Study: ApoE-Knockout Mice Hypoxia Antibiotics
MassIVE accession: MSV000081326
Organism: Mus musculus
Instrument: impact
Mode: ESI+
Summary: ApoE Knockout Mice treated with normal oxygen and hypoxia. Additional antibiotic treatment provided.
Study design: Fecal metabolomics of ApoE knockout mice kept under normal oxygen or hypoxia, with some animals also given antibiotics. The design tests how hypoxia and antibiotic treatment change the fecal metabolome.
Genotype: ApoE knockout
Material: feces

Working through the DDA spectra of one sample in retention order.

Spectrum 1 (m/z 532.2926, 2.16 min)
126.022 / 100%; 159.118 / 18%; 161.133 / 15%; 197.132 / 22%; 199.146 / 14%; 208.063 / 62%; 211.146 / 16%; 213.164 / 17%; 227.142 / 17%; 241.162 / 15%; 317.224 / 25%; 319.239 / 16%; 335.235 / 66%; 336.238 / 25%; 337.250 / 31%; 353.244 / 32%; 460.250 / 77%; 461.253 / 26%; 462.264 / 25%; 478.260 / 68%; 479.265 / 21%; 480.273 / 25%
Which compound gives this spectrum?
The ion is C26H46NO8S+. (p = 1.00).
Peak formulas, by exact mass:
- 478.260 = C26H40NO5S+ loss of 3 H2O
- 460.250 = C26H38NO4S+ loss of H8O4
- 335.235 = C24H31O+ loss of C2H15NO7S
- 241.162 = C14H25OS+
- 227.142 = C16H19O+
- 213.164 = C16H21+
- 208.063 = C7H14NO4S+
- 197.132 = C15H17+
- 161.133 = C12H17+
- 126.022 = C2H8NO3S+

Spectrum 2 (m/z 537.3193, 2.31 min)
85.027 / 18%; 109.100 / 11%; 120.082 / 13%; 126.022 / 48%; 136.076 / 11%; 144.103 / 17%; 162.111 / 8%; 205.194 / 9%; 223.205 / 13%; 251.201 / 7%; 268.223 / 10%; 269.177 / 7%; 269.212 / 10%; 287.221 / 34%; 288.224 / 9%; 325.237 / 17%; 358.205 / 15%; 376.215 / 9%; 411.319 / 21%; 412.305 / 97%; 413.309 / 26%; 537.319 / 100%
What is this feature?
Ion C25H49N2O8S+, likely [M+H]+ of C25H48N2O8S; structure open. (p = 0.92).
Peak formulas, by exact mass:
- 537.319 = C25H49N2O8S+ precursor
- 412.305 = C23H42NO5+ loss of C2H7NO3S
- 411.319 = C23H43N2O4+ loss of C2H6O4S
- 376.215 = C18H34NO5S+ loss of C7H15NO3
- 358.205 = C18H32NO4S+ loss of C7H17NO4
- 325.237 = C19H33O4+
- 287.221 = C16H31O4+
- 269.212 = C16H29O3+
- 251.201 = C16H27O2+
- 223.205 = C15H27O+
- 205.194 = C15H25+
- 162.111 = C7H16NO3+
- 136.076 = C8H10NO+
- 126.022 = C2H8NO3S+
- 120.082 = C8H10N+
Structure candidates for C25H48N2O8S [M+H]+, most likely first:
- C[N+](C)(C)CC(CC(=O)[O-])OC(=O)CCCCCCCCCCCCCCC(=O)NCCS(=O)(=O)O (in silico) (0.22)
- something else (0.78)

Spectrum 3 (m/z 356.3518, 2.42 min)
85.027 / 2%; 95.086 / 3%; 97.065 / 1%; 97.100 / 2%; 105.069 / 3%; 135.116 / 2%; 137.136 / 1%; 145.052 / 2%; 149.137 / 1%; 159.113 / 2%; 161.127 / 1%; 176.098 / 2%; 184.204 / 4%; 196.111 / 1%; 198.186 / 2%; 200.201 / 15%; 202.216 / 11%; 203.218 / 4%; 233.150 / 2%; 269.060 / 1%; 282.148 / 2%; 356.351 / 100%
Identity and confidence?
The ion is C22H46NO2+. (p = 0.92).
Peak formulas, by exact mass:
- 356.351 = C22H46NO2+ precursor
- 202.216 = C12H28NO+ loss of C10H18O
- 200.201 = C12H26NO+ loss of C10H20O
- 198.186 = C12H24NO+ loss of C10H22O
- 135.116 = C10H15+
- 97.100 = C7H13+
- 97.065 = C6H9O+
- 95.086 = C7H11+

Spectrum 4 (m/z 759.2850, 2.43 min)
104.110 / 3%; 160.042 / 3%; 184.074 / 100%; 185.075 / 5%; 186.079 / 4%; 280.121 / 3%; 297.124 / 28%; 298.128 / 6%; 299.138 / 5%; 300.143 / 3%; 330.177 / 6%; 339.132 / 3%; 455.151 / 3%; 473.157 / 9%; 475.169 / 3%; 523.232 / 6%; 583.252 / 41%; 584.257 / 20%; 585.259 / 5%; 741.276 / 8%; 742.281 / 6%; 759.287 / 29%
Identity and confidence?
Formula only (level 4): C38H37F3N8O6, [M+H]+.
Peak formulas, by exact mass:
- 759.287 = C38H38F3N8O6+ precursor
- 741.276 = C38H36F3N8O5+ loss of H2O

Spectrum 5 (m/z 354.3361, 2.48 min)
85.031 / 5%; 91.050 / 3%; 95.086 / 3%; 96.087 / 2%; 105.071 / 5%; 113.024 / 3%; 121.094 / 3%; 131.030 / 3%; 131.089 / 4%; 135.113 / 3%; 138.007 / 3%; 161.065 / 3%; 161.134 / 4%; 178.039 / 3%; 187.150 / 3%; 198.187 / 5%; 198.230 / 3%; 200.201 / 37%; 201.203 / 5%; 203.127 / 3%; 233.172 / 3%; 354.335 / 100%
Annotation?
The ion is C22H44NO2+. (p = 0.90).
Peak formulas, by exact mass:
- 354.335 = C22H44NO2+ precursor
- 200.201 = C12H26NO+ loss of C10H18O
- 95.086 = C7H11+

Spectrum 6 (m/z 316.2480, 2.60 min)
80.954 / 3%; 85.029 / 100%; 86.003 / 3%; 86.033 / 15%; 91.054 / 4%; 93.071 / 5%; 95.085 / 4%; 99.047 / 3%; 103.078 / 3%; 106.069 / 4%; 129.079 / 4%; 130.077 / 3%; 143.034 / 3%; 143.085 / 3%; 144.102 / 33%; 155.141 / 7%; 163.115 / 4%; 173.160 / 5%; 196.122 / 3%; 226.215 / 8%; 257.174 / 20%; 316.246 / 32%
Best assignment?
acylcarnitine; CAR 10:0; C17H33NO4; [M+H]+.
Peak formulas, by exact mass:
- 316.246 = C17H34NO4+ precursor
- 257.174 = C14H25O4+ loss of C3H9N
- 226.215 = C14H28NO+ loss of C3H6O3
- 144.102 = C7H14NO2+ loss of C10H20O2
- 93.071 = C7H9+
- 85.029 = C4H5O2+

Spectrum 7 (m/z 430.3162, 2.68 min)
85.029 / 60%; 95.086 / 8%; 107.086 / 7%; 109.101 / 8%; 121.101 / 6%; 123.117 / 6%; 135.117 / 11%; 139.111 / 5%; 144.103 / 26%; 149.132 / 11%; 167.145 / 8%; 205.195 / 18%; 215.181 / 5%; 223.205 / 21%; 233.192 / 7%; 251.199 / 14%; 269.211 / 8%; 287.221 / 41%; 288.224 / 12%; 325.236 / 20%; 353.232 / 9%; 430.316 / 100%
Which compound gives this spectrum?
Lipid: CAR 16:1;O2 (C23H43NO6, [M+H]+).
Peak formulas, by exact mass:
- 430.316 = C23H44NO6+ precursor
- 353.232 = C20H33O5+ loss of C3H11NO
- 325.236 = C19H33O4+ loss of C4H11NO2
- 287.221 = C16H31O4+ loss of C7H13NO2
- 269.211 = C16H29O3+ loss of C7H15NO3
- 223.205 = C15H27O+
- 205.195 = C15H25+
- 149.132 = C11H17+
- 139.111 = C9H15O+
- 135.117 = C10H15+
- 123.117 = C9H15+
- 121.101 = C9H13+
- 109.101 = C8H13+
- 107.086 = C8H11+
- 95.086 = C7H11+
- 85.029 = C4H5O2+

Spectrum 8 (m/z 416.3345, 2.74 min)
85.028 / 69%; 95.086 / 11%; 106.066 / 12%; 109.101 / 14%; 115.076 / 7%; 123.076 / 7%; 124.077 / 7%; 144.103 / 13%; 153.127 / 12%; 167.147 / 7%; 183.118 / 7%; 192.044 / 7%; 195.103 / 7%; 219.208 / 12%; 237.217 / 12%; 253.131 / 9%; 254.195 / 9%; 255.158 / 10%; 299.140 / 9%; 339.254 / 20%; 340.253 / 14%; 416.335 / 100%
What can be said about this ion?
Lipid: CAR 16:0;O (C23H45NO5, [M+H]+).
Peak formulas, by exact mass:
- 416.335 = C23H46NO5+ precursor
- 153.127 = C10H17O+
- 144.103 = C7H14NO2+
- 109.101 = C8H13+
- 106.066 = C7H8N+
- 95.086 = C7H11+
- 85.028 = C4H5O2+

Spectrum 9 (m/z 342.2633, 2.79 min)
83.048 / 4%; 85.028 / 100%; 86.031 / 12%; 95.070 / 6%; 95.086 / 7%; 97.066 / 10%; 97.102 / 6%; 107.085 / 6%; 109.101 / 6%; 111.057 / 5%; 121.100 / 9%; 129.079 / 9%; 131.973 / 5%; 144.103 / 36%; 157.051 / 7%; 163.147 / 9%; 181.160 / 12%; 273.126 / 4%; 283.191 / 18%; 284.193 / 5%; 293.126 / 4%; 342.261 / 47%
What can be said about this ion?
Fragments are those of a acylcarnitine. Mass fits CAR 12:1, C19H35NO4, as [M+H]+.
Peak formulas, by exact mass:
- 342.261 = C19H36NO4+ precursor
- 283.191 = C16H27O4+ loss of C3H9N
- 163.147 = C12H19+ loss of C7H17NO4
- 109.101 = C8H13+
- 107.085 = C8H11+
- 97.102 = C7H13+
- 95.086 = C7H11+
- 85.028 = C4H5O2+
- 83.048 = C5H7O+

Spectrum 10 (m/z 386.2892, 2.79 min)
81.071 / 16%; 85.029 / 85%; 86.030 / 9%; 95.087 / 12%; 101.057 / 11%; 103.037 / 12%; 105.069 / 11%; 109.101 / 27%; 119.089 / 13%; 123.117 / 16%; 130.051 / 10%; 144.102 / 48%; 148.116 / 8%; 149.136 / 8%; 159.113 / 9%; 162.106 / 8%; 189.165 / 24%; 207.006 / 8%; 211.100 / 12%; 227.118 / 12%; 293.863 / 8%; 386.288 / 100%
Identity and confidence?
acylcarnitine; CAR 14:1;O; C21H39NO5; [M+H]+.
Peak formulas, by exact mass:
- 386.288 = C21H40NO5+ precursor
- 144.102 = C7H14NO2+
- 123.117 = C9H15+
- 109.101 = C8H13+
- 105.069 = C8H9+
- 85.029 = C4H5O2+

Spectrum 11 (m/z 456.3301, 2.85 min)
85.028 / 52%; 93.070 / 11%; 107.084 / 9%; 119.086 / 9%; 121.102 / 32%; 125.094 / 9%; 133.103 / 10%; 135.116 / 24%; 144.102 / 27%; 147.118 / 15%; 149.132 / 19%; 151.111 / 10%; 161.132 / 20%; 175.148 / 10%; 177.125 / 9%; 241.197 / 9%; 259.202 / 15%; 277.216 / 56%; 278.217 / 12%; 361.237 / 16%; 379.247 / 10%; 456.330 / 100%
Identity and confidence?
Level 3: CAR 18:2;O2 | C25H45NO6 | [M+H]+.
Peak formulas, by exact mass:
- 456.330 = C25H46NO6+ precursor
- 379.247 = C22H35O5+ loss of C3H11NO
- 361.237 = C22H33O4+ loss of C3H13NO2
- 277.216 = C18H29O2+ loss of C7H17NO4
- 175.148 = C13H19+
- 161.132 = C12H17+
- 151.111 = C10H15O+
- 149.132 = C11H17+
- 147.118 = C11H15+
- 144.102 = C7H14NO2+
- 135.116 = C10H15+
- 93.070 = C7H9+
- 85.028 = C4H5O2+

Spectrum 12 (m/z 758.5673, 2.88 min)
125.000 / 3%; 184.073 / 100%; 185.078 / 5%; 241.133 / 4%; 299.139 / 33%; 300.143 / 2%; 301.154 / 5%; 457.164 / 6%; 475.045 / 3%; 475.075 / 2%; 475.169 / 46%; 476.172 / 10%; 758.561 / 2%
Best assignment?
[M+H]+ of PC 34:2, C42H80NO8P (rule-based lipid annotation). Only the total of carbons and double bonds is known.
Peak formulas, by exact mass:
- 758.561 = C42H81NO8P+ precursor
- 299.139 = C15H24O4P+
- 184.073 = C5H15NO4P+
